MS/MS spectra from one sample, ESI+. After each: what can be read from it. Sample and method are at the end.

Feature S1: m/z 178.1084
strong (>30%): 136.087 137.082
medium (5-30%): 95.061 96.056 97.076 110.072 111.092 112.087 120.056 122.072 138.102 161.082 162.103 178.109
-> Composition C8H12N5+; not identified further. (p = 1.00). It comes off at 7.0 min.

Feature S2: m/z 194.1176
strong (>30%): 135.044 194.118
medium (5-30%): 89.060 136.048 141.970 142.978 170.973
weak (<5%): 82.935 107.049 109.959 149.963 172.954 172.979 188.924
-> Composition C11H16NO2+; not identified further. (p = 0.90). It comes off at 8.5 min.

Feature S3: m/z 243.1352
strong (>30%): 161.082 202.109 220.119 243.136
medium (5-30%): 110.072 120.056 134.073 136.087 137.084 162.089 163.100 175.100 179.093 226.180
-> Composition C12H15N6+; not identified further. Another ion of the same compound would help confirm this. (p = 0.97). It comes off at 6.9 min.

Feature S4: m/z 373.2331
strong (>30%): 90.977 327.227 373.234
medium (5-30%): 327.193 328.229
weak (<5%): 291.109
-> Not annotated. It comes off at 7.5 min.

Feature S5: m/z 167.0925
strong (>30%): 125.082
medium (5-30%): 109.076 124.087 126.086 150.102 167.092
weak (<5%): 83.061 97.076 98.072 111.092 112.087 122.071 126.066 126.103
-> Ion C7H11N4O+, likely [M+H]+ of C7H10N4O; structure open. (p = 0.95). It comes off at 7.2 min.
Chance of each structure for C7H10N4O [M+H]+: CC(=O)Nc1nc(C)nc(C)n1 (in silico): 6% | CC(=O)Nc1nnc(C)c(C)n1 (in silico): 5% | N-[6-(methylamino)pyrimidin-4-yl]acetamide, CNc1cc(NC(C)=O)ncn1: 4% | not listed: 85%

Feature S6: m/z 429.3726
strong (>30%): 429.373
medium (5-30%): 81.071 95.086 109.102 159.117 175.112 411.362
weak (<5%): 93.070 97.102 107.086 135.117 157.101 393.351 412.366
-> Ion C29H49O2+, likely [M+H]+ of C29H48O2; structure open. (p = 0.96). It comes off at 6.4 min.
Chance of each structure for C29H48O2 [M+H]+: CCC(CCC(C)C1CCC2C3C(=O)C=C4CC(O)CCC4(C)C3CCC12C)C(C)C: 46% | Stigmastane-3,6-dione, CCC(CCC(C)C1CCC2C3CC(=O)C4CC(=O)CCC4(C)C3CCC12C)C(C)C: 8% | CCC(CCC(C)C1CCC2C3C(C=O)=C4CC(O)CCC4(C)C3CCC12C)C(C)C: 4% | CCC(CCC(C)C1CCC2C3C(=O)C(=O)C4CCCCC4(C)C3CCC12C)C(C)C: 3% | not listed: 39%

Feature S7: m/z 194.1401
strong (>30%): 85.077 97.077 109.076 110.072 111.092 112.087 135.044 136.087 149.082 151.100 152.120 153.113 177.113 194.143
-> Unassigned. It comes off at 7.3 min.

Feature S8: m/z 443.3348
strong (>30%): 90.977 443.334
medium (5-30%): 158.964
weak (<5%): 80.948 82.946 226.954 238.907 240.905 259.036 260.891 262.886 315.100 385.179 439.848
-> Unknown. It comes off at 7.8 min.

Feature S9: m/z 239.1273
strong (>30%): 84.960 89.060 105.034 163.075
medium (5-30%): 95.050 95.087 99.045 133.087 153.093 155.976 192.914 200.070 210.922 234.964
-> Ion C13H19O4+, likely [M+H]+ of C13H18O4; structure open. (p = 0.92). It comes off at 7.9 min.

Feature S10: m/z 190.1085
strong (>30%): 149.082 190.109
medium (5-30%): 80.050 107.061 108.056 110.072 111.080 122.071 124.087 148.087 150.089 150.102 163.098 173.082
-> Composition C9H12N5+; not identified further. (p = 0.97). It comes off at 6.9 min.

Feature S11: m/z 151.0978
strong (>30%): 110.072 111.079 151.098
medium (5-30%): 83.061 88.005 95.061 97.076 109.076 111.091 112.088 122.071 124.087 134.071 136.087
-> Composition C7H11N4+; not identified further. (p = 0.99). It comes off at 6.5 min.

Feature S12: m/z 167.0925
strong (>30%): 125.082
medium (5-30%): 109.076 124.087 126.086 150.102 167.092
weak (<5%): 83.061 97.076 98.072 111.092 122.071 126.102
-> Ion C7H11N4O+, likely [M+H]+ of C7H10N4O; structure open. (p = 0.95). It comes off at 6.4 min.
Chance of each structure for C7H10N4O [M+H]+: CC(=O)Nc1nc(C)nc(C)n1 (in silico): 6% | CC(=O)Nc1nnc(C)c(C)n1 (in silico): 5% | N-[6-(methylamino)pyrimidin-4-yl]acetamide, CNc1cc(NC(C)=O)ncn1: 4% | not listed: 85%

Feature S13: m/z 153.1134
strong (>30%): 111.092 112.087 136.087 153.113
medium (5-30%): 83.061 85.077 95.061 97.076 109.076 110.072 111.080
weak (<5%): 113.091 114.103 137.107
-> Composition C7H13N4+; not identified further. (p = 1.00). It comes off at 7.1 min.

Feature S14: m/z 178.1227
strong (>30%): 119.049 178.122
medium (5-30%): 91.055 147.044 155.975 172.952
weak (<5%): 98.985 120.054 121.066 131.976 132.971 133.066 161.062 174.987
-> Composition C11H16NO+; not identified further. (p = 1.00). It comes off at 8.6 min.

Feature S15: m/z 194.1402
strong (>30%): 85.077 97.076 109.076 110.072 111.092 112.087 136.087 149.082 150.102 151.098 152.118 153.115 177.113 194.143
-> Unknown. It comes off at 7.5 min.

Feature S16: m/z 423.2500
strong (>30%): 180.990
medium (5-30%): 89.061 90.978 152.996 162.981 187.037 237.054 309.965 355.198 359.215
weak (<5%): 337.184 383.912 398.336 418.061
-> Not annotated. It comes off at 7.3 min.

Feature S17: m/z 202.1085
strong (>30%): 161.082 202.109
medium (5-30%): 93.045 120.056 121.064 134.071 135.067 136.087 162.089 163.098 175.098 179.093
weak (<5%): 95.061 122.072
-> Composition C10H12N5+; not identified further. (p = 0.99). It comes off at 6.4 min.

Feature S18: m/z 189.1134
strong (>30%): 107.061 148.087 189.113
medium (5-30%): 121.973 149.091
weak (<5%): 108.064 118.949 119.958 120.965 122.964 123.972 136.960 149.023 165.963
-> Composition C10H13N4+; not identified further. (p = 1.00). It comes off at 7.8 min.

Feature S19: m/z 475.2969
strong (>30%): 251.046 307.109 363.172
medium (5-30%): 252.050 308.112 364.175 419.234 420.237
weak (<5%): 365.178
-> Ion C28H44O4P+, likely [M+H]+ of C28H43O4P; structure open. (p = 0.90). It comes off at 6.4 min.
Chance of each structure for C28H43O4P [M+H]+: bis(2,4-ditert-butylphenyl) hydrogen phosphate, CC(C)(C)c1ccc(OP(=O)(O)Oc2ccc(C(C)(C)C)cc2C(C)(C)C)c(C(C)(C)C)c1: 30% | bis(2,6-ditert-butylphenyl) hydrogen phosphate, CC(C)(C)c1cccc(C(C)(C)C)c1OP(=O)(O)Oc1c(C(C)(C)C)cccc1C(C)(C)C: 7% | CC(C)(C)CC(C)(C)c1ccc(OP(=O)(O)Oc2ccc(C(C)(C)CC(C)(C)C)cc2)cc1: 4% | bis(3,5-ditert-butylphenyl) hydrogen phosphate, CC(C)(C)c1cc(OP(=O)(O)Oc2cc(C(C)(C)C)cc(C(C)(C)C)c2)cc(C(C)(C)C)c1: 3% | not listed: 56%

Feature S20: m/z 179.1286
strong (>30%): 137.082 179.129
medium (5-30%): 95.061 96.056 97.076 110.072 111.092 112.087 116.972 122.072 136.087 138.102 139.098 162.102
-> Composition C9H15N4+; not identified further. (p = 1.00). It comes off at 7.5 min.

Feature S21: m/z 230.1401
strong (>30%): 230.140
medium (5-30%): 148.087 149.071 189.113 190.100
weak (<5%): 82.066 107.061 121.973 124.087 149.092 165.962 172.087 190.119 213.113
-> Composition C12H16N5+; not identified further. (p = 0.94). It comes off at 7.8 min.

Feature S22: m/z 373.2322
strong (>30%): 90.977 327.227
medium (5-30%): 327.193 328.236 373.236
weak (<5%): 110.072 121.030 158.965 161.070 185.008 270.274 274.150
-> No confident match or formula. It comes off at 7.6 min.

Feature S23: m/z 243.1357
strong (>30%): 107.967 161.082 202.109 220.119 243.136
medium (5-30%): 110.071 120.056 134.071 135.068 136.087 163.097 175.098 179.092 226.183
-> Composition C12H15N6+; not identified further. Another ion of the same compound would help confirm this. (p = 0.97). It comes off at 7.6 min.

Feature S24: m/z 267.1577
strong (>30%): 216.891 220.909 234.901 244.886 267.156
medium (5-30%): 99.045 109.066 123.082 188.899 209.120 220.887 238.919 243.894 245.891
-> Unknown. It comes off at 8.1 min.

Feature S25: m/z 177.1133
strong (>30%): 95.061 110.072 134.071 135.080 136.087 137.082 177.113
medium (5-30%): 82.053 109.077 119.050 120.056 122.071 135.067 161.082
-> Composition C9H13N4+; not identified further. (p = 0.99). It comes off at 7.2 min.

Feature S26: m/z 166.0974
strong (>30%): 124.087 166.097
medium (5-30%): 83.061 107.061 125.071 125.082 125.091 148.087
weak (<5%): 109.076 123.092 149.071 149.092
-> Composition C8H12N3O+; not identified further. (p = 0.99). It comes off at 7.8 min.

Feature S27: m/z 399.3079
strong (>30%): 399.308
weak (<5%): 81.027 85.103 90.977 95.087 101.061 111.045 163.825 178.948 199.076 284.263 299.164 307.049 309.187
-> Not annotated. It comes off at 7.3 min.

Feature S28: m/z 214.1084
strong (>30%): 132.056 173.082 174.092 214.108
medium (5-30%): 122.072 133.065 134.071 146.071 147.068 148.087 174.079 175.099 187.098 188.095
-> Composition C11H12N5+; not identified further. (p = 0.96). It comes off at 7.5 min.

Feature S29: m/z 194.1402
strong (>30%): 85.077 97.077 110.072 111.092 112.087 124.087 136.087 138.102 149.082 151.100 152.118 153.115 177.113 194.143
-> Unassigned. It comes off at 7.4 min.

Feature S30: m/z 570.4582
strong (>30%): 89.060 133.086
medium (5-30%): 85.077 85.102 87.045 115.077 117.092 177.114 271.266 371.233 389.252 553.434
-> Composition C29H64NO9+; not identified further. (p = 0.97). It comes off at 7.0 min.

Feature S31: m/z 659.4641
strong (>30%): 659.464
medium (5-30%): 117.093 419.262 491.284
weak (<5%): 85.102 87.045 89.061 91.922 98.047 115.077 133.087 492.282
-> Not annotated. It comes off at 7.2 min.

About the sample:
Listed for the study as a whole: Homo sapiens, environmental samples
Instrument: Orbitrap (Q-Exactive)
Preparation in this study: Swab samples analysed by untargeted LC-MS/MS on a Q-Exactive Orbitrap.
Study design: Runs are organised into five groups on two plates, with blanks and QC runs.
Sample metadata: material: swab
Repository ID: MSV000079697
